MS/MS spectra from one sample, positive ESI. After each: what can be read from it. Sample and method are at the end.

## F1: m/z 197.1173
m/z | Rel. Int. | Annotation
93.0696 | 6 | C7H9+
107.0853 | 24 | C8H11+ (loss of C3H6O3)
121.0647 | 4 | C8H9O+ (loss of C3H8O2)
133.1011 | 26 | C10H13+ (loss of CH2O2 + H2O)
135.1168 | 47 | C10H15+ (loss of CH2O3)
137.0960 | 4 | C9H13O+ (loss of C2H4O2)
151.1115 | 6 | C10H15O+ (loss of CH2O2)
161.0961 | 27 | C11H13O+ (loss of 2 H2O)
179.1066 | 100 | C11H15O2+ (loss of H2O)
197.1172 | 83 | C11H17O3+ precursor
Call: Neutral formula C11H16O3 ([M+H]+); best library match Loliolide, SMILES CC1(C)CC(O)CC2(C)OC(=O)C=C12. Eluted at 6.0 min.

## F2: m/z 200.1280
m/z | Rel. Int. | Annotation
83.0853 | 7 | C6H11+
100.0391 | 3 | 
140.0706 | 3 | 
165.0909 | 7 | C10H13O2+ (loss of H2O + NH3)
182.1175 | 100 | C10H16NO2+ (loss of H2O)
200.1278 | 14 | C10H18NO3+ precursor
Call: Ion formula C10H18NO3+; adduct and structure open. Estimated probability 1.00. Eluted at 6.2 min.

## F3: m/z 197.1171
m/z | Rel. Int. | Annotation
93.0696 | 5 | C7H9+
107.0853 | 23 | C8H11+ (loss of C3H6O3)
121.0643 | 3 | C8H9O+ (loss of C3H8O2)
133.1010 | 25 | C10H13+ (loss of CH2O2 + H2O)
135.1167 | 44 | C10H15+ (loss of CH2O3)
137.0957 | 4 | C9H13O+ (loss of C2H4O2)
151.1117 | 5 | C10H15O+ (loss of CH2O2)
161.0959 | 27 | C11H13O+ (loss of 2 H2O)
179.1065 | 100 | C11H15O2+ (loss of H2O)
197.1171 | 79 | C11H17O3+ precursor
Call: Loliolide, C11H16O3, [M+H]+, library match (level 2). SMILES CC1(C)CC(O)CC2(C)OC(=O)C=C12. Eluted at 6.0 min.

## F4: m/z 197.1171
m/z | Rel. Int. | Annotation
93.0695 | 4 | C7H9+
107.0853 | 21 | C8H11+ (loss of C3H6O3)
121.0647 | 3 | C8H9O+ (loss of C3H8O2)
133.1010 | 22 | C10H13+ (loss of CH2O2 + H2O)
135.1167 | 40 | C10H15+ (loss of CH2O3)
137.0962 | 3 | C9H13O+ (loss of C2H4O2)
151.1116 | 5 | C10H15O+ (loss of CH2O2)
161.0960 | 23 | C11H13O+ (loss of 2 H2O)
179.1065 | 100 | C11H15O2+ (loss of H2O)
197.1171 | 69 | C11H17O3+ precursor
Call: [M+H]+ of Loliolide (C11H16O3); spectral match. CC1(C)CC(O)CC2(C)OC(=O)C=C12. (Organoheterocyclic compounds / Benzofurans). Eluted at 6.2 min.

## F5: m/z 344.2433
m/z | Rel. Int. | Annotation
62.0598 | 2 | 
81.0696 | 4 | 
84.0806 | 2 | 
101.0232 | 5 | C4H5O3+
102.0911 | 100 | C5H12NO+
119.0339 | 5 | C4H7O4+
123.1167 | 26 | C9H15+
128.1069 | 6 | C7H14NO+
184.1693 | 4 | 
344.2439 | 27 | C18H34NO5+ precursor
Call: Ion C18H34NO5+, likely [M+H]+ of C18H33NO5; structure open. Class: Fatty Acyls. Estimated probability 0.98. Eluted at 5.8 min.
Chance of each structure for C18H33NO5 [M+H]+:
CCCOC(=O)CCC(=O)OC1CC(C)(C)N(CCO)C(C)(C)C1 (in silico), p=0.07
CC(C)OC(=O)CCC(=O)OC1CC(C)(C)N(CCO)C(C)(C)C1 (in silico), p=0.04
something else, p=0.89

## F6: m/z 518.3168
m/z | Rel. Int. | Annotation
87.0438 | 27 | C4H7O2+
89.0595 | 60 | C4H9O2+
103.0387 | 100 | C4H7O3+
107.0699 | 8 | C4H11O3+
131.0696 | 12 | C6H11O3+
133.0857 | 48 | C6H13O3+
147.0645 | 10 | C6H11O4+
175.0965 | 5 | C8H15O4+
177.1113 | 9 | C8H17O4+
352.7682 | 4 | 
Call: Ion C22H48NO12+, likely [M+NH4]+ of C22H44O12; structure open. Estimated probability 0.92. Eluted at 6.2 min.
Chance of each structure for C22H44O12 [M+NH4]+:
CCOC(=O)COCCOCCOCCOCCOCCOCCOCCOCCOCCO (in silico), p=0.20
COC(=O)CCOCCOCCOCCOCCOCCOCCOCCOCCOCCO, p=0.03
something else, p=0.77

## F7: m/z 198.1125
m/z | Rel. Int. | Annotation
91.0540 | 3 | 
109.1011 | 24 | C8H13+ (loss of C2H3NO3)
135.0804 | 12 | C9H11O+ (loss of CH5NO2)
137.0961 | 4 | 
163.0754 | 14 | C10H11O2+ (loss of H2O + NH3)
180.1019 | 100 | C10H14NO2+ (loss of H2O)
198.1124 | 9 | C10H16NO3+ precursor
Call: Ion C10H16NO3+, likely [M+H]+ of C10H15NO3; structure open. Estimated probability 0.77. Eluted at 5.9 min.

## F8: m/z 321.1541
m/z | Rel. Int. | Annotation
59.0490 | 64 | C3H7O+
89.0594 | 100 | C4H9O2+
99.0072 | 37 | C4H3O3+
107.0700 | 29 | C4H11O3+
117.0175 | 14 | C4H5O4+
117.0907 | 13 | C6H13O2+
143.0338 | 73 | C6H7O4+
157.0498 | 33 | C7H9O4+
196.2298 | 8 | 
245.1015 | 11 | C11H17O6+ (loss of C3H8O2)
Call: Ion C14H25O8+, likely [M+H]+ of C14H24O8; structure open. Estimated probability 0.98. Eluted at 6.2 min.
Chance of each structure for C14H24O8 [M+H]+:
bis[2-(2-methoxyethoxy)ethyl] (Z)-but-2-enedioate, COCCOCCOC(=O)C=CC(=O)OCCOCCOC, p=0.22
CC(CO)(CO)COC(=O)C=CC(=O)OCC(C)(CO)CO, p=0.03
something else, p=0.75

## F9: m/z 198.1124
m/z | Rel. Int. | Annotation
119.0854 | 2 | 
135.0804 | 12 | C9H11O+ (loss of CH5NO2)
137.0960 | 4 | C9H13O+ (loss of CH3NO2)
163.0753 | 18 | C10H11O2+ (loss of H2O + NH3)
180.1018 | 100 | C10H14NO2+ (loss of H2O)
198.1120 | 7 | C10H16NO3+ precursor
Call: Ion C10H16NO3+, likely [M+H]+ of C10H15NO3; structure open. Estimated probability 0.77. Eluted at 6.5 min.

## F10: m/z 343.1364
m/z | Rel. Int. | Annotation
129.0521 | 10 | C4H10NaO3+
227.0526 | 100 | C8H12NaO6+
255.0839 | 2 | 
343.1364 | 99 | C14H24NaO8+ precursor
Call: Ion C14H24NaO8+, likely [M+Na]+ of C14H24O8; structure open. Estimated probability 0.99. Eluted at 6.2 min.

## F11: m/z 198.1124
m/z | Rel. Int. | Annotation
119.0853 | 2 | 
135.0803 | 12 | C9H11O+ (loss of CH5NO2)
137.0959 | 5 | C9H13O+ (loss of CH3NO2)
163.0753 | 17 | C10H11O2+ (loss of H2O + NH3)
180.1018 | 100 | C10H14NO2+ (loss of H2O)
198.1122 | 7 | C10H16NO3+ precursor
Call: Ion C10H16NO3+, likely [M+H]+ of C10H15NO3; structure open. Estimated probability 0.77. Eluted at 6.5 min.

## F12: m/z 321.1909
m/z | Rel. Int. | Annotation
57.0696 | 39 | C4H9+
71.0489 | 37 | C4H7O+
83.0488 | 100 | C5H7O+
85.0645 | 37 | C5H9O+
87.0437 | 20 | C4H7O2+
99.0438 | 18 | C5H7O2+
101.0594 | 54 | C5H9O2+
155.1064 | 44 | C9H15O2+
187.1327 | 93 | C10H19O3+
321.1917 | 22 | C15H29O7+ precursor
Call: Ion C15H29O7+, likely [M+H]+ of C15H28O7; structure open. Estimated probability 0.86. Eluted at 6.4 min.

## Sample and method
Source given for the study: environmental samples
MS platform: Q Exactive
Preparation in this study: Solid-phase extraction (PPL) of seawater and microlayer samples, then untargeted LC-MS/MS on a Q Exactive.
Run details: material: filter; extract: solid-phase extraction (PPL); setting: seaspray mesocosm
Study: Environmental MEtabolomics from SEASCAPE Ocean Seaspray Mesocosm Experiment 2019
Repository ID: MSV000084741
